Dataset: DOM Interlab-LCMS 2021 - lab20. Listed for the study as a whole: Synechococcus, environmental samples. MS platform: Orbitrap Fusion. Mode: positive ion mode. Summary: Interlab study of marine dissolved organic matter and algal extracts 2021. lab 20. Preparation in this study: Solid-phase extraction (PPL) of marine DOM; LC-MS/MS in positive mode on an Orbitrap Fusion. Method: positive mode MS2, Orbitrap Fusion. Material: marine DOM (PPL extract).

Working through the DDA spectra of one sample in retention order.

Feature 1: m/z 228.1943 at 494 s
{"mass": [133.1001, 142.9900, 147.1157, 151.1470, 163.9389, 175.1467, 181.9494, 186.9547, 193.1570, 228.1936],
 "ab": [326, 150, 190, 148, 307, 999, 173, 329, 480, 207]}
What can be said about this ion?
Composition C13H26NO2+; not identified further.

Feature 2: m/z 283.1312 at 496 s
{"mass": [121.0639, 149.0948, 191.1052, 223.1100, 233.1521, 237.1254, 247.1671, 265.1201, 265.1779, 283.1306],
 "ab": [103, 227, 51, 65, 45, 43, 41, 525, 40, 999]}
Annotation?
Composition C18H19O3+; not identified further.

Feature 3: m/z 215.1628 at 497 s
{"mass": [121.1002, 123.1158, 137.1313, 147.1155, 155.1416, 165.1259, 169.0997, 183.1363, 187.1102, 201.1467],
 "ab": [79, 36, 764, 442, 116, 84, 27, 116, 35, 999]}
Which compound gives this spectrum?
Ion C12H23O3+, likely [M+H]+ of C12H22O3; structure open.

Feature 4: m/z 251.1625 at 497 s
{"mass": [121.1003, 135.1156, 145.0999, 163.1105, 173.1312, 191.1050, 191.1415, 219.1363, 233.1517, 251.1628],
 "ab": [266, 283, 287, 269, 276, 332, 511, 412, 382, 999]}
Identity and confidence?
Composition C15H23O3+; not identified further.

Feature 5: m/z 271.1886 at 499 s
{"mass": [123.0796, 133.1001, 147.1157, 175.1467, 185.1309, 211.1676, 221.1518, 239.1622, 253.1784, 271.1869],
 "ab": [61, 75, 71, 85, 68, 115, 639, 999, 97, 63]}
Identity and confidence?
Ion C15H27O4+, likely [M+H]+ of C15H26O4; structure open.

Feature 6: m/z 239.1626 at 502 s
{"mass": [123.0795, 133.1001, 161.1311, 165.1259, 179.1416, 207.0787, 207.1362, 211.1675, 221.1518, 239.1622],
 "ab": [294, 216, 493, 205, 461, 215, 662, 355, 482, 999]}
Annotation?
Composition C14H23O3+; not identified further.

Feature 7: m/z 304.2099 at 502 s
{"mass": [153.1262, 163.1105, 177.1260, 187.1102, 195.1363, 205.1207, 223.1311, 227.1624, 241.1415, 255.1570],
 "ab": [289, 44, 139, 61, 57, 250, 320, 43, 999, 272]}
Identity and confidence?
Composition C15H30NO5+; not identified further.

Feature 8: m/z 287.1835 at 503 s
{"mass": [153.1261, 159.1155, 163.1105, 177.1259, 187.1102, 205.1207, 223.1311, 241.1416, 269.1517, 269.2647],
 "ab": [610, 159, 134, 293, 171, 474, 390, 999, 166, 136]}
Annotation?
Ion C15H27O5+, likely [M+H]+ of C15H26O5; structure open.

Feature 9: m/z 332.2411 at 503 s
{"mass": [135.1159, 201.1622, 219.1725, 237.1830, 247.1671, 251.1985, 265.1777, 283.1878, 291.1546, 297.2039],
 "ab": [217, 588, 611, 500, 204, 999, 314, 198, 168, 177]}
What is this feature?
Composition C17H34NO5+; not identified further.

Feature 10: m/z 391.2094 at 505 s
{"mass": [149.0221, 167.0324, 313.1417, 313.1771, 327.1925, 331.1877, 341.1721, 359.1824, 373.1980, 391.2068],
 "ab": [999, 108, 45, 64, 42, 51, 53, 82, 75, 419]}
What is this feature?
Composition C22H31O6+; not identified further.

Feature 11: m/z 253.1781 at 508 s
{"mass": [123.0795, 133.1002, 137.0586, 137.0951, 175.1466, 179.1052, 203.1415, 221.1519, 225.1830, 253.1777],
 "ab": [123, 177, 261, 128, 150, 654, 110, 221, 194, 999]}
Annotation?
Composition C15H25O3+; not identified further.

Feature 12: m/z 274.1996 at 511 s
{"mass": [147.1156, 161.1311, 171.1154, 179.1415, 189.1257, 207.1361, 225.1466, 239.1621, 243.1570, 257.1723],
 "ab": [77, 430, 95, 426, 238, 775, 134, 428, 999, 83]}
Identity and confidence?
Composition C14H28NO4+; not identified further.

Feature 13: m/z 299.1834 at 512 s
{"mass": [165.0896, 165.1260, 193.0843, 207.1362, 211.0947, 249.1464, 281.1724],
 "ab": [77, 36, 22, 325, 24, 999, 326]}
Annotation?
Composition C16H27O5+; not identified further.

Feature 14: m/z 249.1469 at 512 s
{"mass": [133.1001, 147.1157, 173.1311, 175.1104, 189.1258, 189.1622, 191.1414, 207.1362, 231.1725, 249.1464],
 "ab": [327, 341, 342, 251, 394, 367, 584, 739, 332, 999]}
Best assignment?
Composition C15H21O3+; not identified further.

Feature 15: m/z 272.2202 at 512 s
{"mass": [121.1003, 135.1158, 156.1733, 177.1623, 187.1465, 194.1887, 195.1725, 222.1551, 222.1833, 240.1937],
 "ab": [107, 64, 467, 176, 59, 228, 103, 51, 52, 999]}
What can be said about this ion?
Composition C15H30NO3+; not identified further.

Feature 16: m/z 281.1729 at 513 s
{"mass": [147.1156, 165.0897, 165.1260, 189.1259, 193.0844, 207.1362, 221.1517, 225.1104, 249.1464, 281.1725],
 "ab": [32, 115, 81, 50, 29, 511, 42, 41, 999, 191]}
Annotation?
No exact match. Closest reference: Methyl jasmonate, CCC=CCC1C(=O)CCC1CC(=O)OC ([M+H]+ 225.1485), shifted by +56.0262 (+C3H4O). Formula C16H24O4, [M+H]+. The scaffold is a hypothesis. Co-elutes with 13, which gives this ion as a fragment: possibly formed in the source.

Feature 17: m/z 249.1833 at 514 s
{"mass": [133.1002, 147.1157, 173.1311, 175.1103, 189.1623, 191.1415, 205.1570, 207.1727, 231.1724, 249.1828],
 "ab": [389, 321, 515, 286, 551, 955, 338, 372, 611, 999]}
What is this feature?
Composition C16H25O2+; not identified further.

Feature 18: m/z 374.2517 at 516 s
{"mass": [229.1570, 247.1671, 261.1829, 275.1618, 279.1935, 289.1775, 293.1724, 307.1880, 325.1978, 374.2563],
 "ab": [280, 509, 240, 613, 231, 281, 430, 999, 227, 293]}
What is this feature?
Ion C19H36NO6+, likely [M+NH4]+ of C19H32O6; structure open.

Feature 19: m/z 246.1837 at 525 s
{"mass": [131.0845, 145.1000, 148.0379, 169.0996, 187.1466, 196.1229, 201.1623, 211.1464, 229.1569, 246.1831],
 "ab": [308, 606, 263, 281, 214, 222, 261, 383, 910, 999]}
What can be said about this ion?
Composition C16H24NO+; not identified further.

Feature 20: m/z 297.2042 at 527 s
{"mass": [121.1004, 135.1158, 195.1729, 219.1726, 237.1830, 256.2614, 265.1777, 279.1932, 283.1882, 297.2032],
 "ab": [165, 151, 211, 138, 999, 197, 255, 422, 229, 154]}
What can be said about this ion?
Composition C17H29O4+; not identified further.
